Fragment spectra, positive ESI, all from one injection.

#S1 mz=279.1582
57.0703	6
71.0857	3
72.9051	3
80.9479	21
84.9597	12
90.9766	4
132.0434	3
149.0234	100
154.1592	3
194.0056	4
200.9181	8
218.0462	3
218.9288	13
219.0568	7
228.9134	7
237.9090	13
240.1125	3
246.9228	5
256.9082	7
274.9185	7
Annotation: Composition C16H23O4+; not identified further. Likely class: Benzene and substituted derivatives. RT = 0.2 min.
Annotated peaks: 57.0703 C4H9+; 149.0234 C8H5O3+
Structure candidates for C16H22O4 [M+H]+, most likely first: O=C1CCC2(CC1)OOC1(O2)C2CC3CC(C2)CC1C3 (0.16); not listed (0.84)

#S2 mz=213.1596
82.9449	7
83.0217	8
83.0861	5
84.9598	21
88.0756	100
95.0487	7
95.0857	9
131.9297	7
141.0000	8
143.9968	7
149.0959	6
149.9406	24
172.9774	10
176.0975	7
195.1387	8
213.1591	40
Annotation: C11H21N2O2+; most likely C11H20N2O2 as [M+H]+. No structure assigned. RT = 1.1 min.
Annotated peaks: 83.0861 C6H11+; 88.0756 C4H10NO+; 95.0487 C6H7O+; 95.0857 C7H11+; 149.0959 C10H13O+ (loss of CH8N2O); 213.1591 C11H21N2O2+ precursor

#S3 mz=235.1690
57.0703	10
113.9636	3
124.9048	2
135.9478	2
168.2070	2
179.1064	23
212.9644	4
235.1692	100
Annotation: C15H23O2+; most likely C15H22O2 as [M+H]+. No structure assigned. RT = 1.4 min.
Annotated peaks: 57.0703 C4H9+; 179.1064 C11H15O2+ (loss of C4H8); 235.1692 C15H23O2+ precursor
Structure candidates for C15H22O2 [M+H]+, most likely first: 3,5-Ditert-butyl-4-hydroxybenzaldehyde, CC(C)(C)c1cc(C=O)cc(C(C)(C)C)c1O (0.21); 3,5-Di-tert-butylsalicylaldehyde, CC(C)(C)c1cc(C=O)c(O)c(C(C)(C)C)c1 (0.05); 6-tert-butyl-2,2,4-trimethyl-3H-1-benzofuran-5-ol, Cc1c(O)c(C(C)(C)C)cc2c1CC(C)(C)O2 (0.04); not listed (0.70)

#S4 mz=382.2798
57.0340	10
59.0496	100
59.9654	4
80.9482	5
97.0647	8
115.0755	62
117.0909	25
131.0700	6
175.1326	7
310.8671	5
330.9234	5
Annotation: C18H40NO7+; most likely C18H36O7 as [M+NH4]+. No structure assigned. Likely class: Organooxygen compounds. RT = 3.9 min.
Annotated peaks: 57.0340 C3H5O+; 59.0496 C3H7O+; 97.0647 C6H9O+; 115.0755 C6H11O2+; 117.0909 C6H13O2+; 131.0700 C6H11O3+; 175.1326 C9H19O3+

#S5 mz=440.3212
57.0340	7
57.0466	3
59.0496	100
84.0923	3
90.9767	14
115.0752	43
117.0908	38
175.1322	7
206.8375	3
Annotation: C21H46NO8+; most likely C21H42O8 as [M+NH4]+. No structure assigned. RT = 4.3 min.
Annotated peaks: 57.0340 C3H5O+; 59.0496 C3H7O+; 115.0752 C6H11O2+; 117.0908 C6H13O2+; 175.1322 C9H19O3+
Structure candidates for C21H42O8 [M+NH4]+, most likely first: CC(O)COC(C)COC(C)COC(C)COC(C)COC(C)COCC1CO1 (in silico) (0.10); CC(=O)COC(C)COC(C)COC(C)COC(C)COC(C)COC(C)CO (in silico) (0.03); not listed (0.87)

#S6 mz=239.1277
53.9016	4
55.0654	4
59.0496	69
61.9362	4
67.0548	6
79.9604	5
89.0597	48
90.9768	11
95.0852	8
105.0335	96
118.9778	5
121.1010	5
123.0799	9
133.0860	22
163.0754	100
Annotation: C13H19O4+; most likely C13H18O4 as [M+H]+. No structure assigned. RT = 4.3 min.
Annotated peaks: 59.0496 C3H7O+; 67.0548 C5H7+; 89.0597 C4H9O2+; 95.0852 C7H11+; 105.0335 C7H5O+; 121.1010 C9H13+; 123.0799 C8H11O+; 133.0860 C6H13O3+; 163.0754 C10H11O2+ (loss of C3H8O2)
Structure candidates for C13H18O4 [M+H]+, most likely first: 2-[2-(2-methoxyethoxy)ethoxy]-1-phenylethanone, COCCOCCOCC(=O)c1ccccc1 (0.14); 1-(2-hydroxypropoxy)propan-2-yl benzoate, CC(O)COCC(C)OC(=O)c1ccccc1 (0.09); not listed (0.77)

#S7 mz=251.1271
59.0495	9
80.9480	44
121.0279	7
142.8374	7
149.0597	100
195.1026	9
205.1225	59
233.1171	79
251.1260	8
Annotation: C14H19O4+; most likely C14H18O4 as [M+H]+. No structure assigned. Likely class: Organooxygen compounds. RT = 4.5 min.
Annotated peaks: 59.0495 C3H7O+; 121.0279 C7H5O2+; 149.0597 C9H9O2+; 195.1026 C11H15O3+ (loss of C3H4O); 205.1225 C13H17O2+ (loss of CH2O2); 233.1171 C14H17O3+ (loss of H2O); 251.1260 C14H19O4+ precursor
Structure candidates for C14H18O4 [M+H]+, most likely first: 5-(4-ethoxyphenyl)-3-methyl-5-oxopentanoic acid, CCOc1ccc(C(=O)CC(C)CC(=O)O)cc1 (0.22); 6-(4-ethoxyphenyl)-6-oxohexanoic acid, CCOc1ccc(C(=O)CCCCC(=O)O)cc1 (0.17); not listed (0.61)

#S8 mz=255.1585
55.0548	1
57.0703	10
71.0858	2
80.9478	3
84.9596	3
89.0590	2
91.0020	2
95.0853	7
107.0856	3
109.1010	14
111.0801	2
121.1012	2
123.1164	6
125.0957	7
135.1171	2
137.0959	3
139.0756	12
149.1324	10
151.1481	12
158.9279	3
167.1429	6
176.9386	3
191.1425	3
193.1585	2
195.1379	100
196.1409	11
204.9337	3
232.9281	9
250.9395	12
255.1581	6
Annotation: Composition C14H23O4+; not identified further. RT = 4.7 min.
Annotated peaks: 57.0703 C4H9+; 95.0853 C7H11+; 109.1010 C8H13+; 123.1164 C9H15+; 125.0957 C8H13O+; 139.0756 C8H11O2+; 149.1324 C11H17+; 151.1481 C11H19+; 167.1429 C11H19O+ (loss of C3H4O3); 195.1379 C12H19O2+ (loss of C2H4O2); 255.1581 C14H23O4+ precursor

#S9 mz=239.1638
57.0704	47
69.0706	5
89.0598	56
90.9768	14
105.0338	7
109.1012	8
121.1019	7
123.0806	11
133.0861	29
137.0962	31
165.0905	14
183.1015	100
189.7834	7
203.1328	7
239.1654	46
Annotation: C14H23O3+; most likely C14H22O3 as [M+H]+. No structure assigned. RT = 4.7 min.
Annotated peaks: 57.0704 C4H9+; 69.0706 C5H9+; 105.0338 C7H5O+; 109.1012 C8H13+; 121.1019 C9H13+; 123.0806 C8H11O+; 137.0962 C9H13O+; 165.0905 C10H13O2+ (loss of C4H10O); 183.1015 C10H15O3+ (loss of C4H8); 239.1654 C14H23O3+ precursor

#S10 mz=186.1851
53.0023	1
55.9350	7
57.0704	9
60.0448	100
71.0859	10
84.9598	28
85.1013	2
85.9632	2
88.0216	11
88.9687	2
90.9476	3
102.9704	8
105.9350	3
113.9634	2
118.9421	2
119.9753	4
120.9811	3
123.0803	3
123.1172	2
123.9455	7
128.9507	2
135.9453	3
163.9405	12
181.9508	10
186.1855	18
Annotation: C11H24NO+; most likely C11H23NO as [M+H]+. No structure assigned. RT = 5.0 min.
Annotated peaks: 57.0704 C4H9+; 60.0448 C2H6NO+; 71.0859 C5H11+; 186.1855 C11H24NO+ precursor

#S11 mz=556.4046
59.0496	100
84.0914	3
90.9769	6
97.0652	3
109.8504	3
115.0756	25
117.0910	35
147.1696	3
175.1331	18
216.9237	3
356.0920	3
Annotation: C27H58NO10+; most likely C27H54O10 as [M+NH4]+. No structure assigned. Likely class: Organooxygen compounds. RT = 5.0 min.
Annotated peaks: 59.0496 C3H7O+; 115.0756 C6H11O2+; 117.0910 C6H13O2+; 175.1331 C9H19O3+
Structure candidates for C27H54O10 [M+NH4]+, most likely first: CC(O)COC(C)COC(C)COC(C)COC(C)COC(C)COC(C)COC(C)COCC1CO1 (in silico) (0.11); CC(CO)OCC(C)OCC(C)OCC(C)OCC(C)OCC(C)OCC(C)OCC(C)OCC1CO1 (in silico) (0.03); not listed (0.86)

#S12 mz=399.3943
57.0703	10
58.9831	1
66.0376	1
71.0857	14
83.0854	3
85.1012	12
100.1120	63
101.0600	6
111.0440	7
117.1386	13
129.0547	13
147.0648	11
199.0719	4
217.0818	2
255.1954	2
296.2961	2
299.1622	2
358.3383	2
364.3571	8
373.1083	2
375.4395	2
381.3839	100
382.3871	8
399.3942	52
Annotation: C24H51N2O2+; most likely C24H50N2O2 as [M+H]+. No structure assigned. Likely class: Fatty Acyls. RT = 5.4 min.
Annotated peaks: 57.0703 C4H9+; 71.0857 C5H11+; 85.1012 C6H13+; 100.1120 C6H14N+; 101.0600 C5H9O2+; 111.0440 C6H7O2+; 117.1386 C6H17N2+; 364.3571 C24H46NO+ (loss of H2O + NH3); 381.3839 C24H49N2O+ (loss of H2O); 399.3942 C24H51N2O2+ precursor
Structure candidates for C24H50N2O2 [M+H]+, most likely first: N-(6-aminohexyl)-12-hydroxyoctadecanamide, CCCCCCC(O)CCCCCCCCCCC(=O)NCCCCCCN (0.30); CCCCCCCCCCCCCCCC(O)CC(=O)NCCCCCCN (in silico) (0.04); CCCCCCCCC(O)CCCCCCCCC(=O)NCCCCCCN (in silico) (0.03); not listed (0.63)

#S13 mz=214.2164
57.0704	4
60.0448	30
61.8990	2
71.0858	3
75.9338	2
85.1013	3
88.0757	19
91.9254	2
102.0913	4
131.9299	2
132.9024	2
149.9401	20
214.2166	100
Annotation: C13H28NO+; most likely C13H27NO as [M+H]+. No structure assigned. RT = 6.2 min.
Annotated peaks: 57.0704 C4H9+; 60.0448 C2H6NO+; 71.0858 C5H11+; 85.1013 C6H13+; 88.0757 C4H10NO+; 102.0913 C5H12NO+; 214.2166 C13H28NO+ precursor
Structure candidates for C13H27NO [M+H]+, most likely first: N-(9-methyldecyl)acetamide, CC(=O)NCCCCCCCCC(C)C (0.19); N-undecylacetamide, CCCCCCCCCCCNC(C)=O (in silico) (0.03); not listed (0.78)

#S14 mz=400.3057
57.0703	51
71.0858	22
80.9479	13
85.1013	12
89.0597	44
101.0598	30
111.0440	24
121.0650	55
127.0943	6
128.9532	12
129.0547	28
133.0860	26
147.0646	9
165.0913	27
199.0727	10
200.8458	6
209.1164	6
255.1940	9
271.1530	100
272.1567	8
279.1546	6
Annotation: C22H42NO5+; most likely C22H38O5 as [M+NH4]+. No structure assigned. Likely class: Benzene and substituted derivatives. RT = 6.4 min.
Annotated peaks: 57.0703 C4H9+; 71.0858 C5H11+; 85.1013 C6H13+; 101.0598 C5H9O2+; 111.0440 C6H7O2+; 121.0650 C8H9O+; 129.0547 C6H9O3+; 147.0646 C6H11O4+; 165.0913 C10H13O2+; 209.1164 C12H17O3+; 255.1940 C15H27O3+; 271.1530 C14H23O5+
Structure candidates for C22H38O5 [M+NH4]+, most likely first: Triton X-45(n=4), CC(C)(C)CC(C)(C)c1ccc(OCCOCCOCCOCCO)cc1 (0.28); not listed (0.72)

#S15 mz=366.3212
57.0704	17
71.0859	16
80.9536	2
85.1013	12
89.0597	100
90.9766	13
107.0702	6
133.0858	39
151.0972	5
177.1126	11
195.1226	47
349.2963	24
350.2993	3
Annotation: C19H44NO5+; most likely C19H40O5 as [M+NH4]+. No structure assigned. Likely class: Organooxygen compounds. RT = 6.7 min.
Annotated peaks: 57.0704 C4H9+; 71.0859 C5H11+; 85.1013 C6H13+; 107.0702 C4H11O3+; 151.0972 C6H15O4+; 195.1226 C8H19O5+; 349.2963 C19H41O5+ (loss of NH3)
Structure candidates for C19H40O5 [M+NH4]+, most likely first: 2-[2-[2-(2-undecoxyethoxy)ethoxy]ethoxy]ethanol, CCCCCCCCCCCOCCOCCOCCOCCO (0.49); not listed (0.51)

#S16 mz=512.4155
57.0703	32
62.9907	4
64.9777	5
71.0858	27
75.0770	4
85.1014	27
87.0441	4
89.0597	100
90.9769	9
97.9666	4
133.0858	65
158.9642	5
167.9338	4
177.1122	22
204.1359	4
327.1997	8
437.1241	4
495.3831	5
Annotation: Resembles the [M+NH4]+ spectrum of Polidocanol (CCCCCCCCCCCCOCCOCCOCCOCCOCCOCCOCCOCCOCCO, m/z 600.4681); the precursor differs by -C4H8O2. Ion C26H58NO8+, neutral C26H54O8. The scaffold is a hypothesis. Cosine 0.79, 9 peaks. RT = 7.0 min.
Annotated peaks: 57.0703 C4H9+; 71.0858 C5H11+; 85.1014 C6H13+; 87.0441 C4H7O2+; 89.0597 C4H9O2+; 133.0858 C6H13O3+; 177.1122 C8H17O4+; 327.1997 C14H31O8+

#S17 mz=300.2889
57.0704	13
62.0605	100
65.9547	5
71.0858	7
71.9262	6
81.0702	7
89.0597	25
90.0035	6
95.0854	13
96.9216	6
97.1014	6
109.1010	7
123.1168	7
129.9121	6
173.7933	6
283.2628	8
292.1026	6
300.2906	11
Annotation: NAE 16:0, C18H37NO2, [M+H]+; N-acylethanolamine by its class-specific fragments. RT = 7.2 min.
Annotated peaks: 57.0704 C4H9+; 62.0605 C2H8NO+; 71.0858 C5H11+; 81.0702 C6H9+; 95.0854 C7H11+; 97.1014 C7H13+; 109.1010 C8H13+; 123.1168 C9H15+; 283.2628 C18H35O2+ (loss of NH3); 300.2906 C18H38NO2+ precursor

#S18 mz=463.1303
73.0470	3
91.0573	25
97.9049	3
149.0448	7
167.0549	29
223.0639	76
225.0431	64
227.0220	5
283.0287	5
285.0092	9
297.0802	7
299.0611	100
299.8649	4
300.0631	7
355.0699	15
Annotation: Composition C23H22F3N2O3S+; not identified further. RT = 7.4 min.
Annotated peaks: 91.0573 C4H11S+

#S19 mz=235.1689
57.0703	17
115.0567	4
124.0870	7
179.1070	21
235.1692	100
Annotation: C15H23O2+; most likely C15H22O2 as [M+H]+. No structure assigned. RT = 8.7 min.
Annotated peaks: 57.0703 C4H9+; 179.1070 C11H15O2+ (loss of C4H8); 235.1692 C15H23O2+ precursor
Structure candidates for C15H22O2 [M+H]+, most likely first: 3,5-Ditert-butyl-4-hydroxybenzaldehyde, CC(C)(C)c1cc(C=O)cc(C(C)(C)C)c1O (0.36); 3,5-Di-tert-butylsalicylaldehyde, CC(C)(C)c1cc(C=O)c(O)c(C(C)(C)C)c1 (0.05); 3-tert-butyl-2-hydroxy-6-methyl-5-propan-2-ylbenzaldehyde, Cc1c(C(C)C)cc(C(C)(C)C)c(O)c1C=O (0.03); not listed (0.56)

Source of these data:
MS platform: Q Exactive
Method: C18 RP UHPLC positive, Q Exactive
Run type: blank
Data set: Neurogerm Core buffer-stored samples.
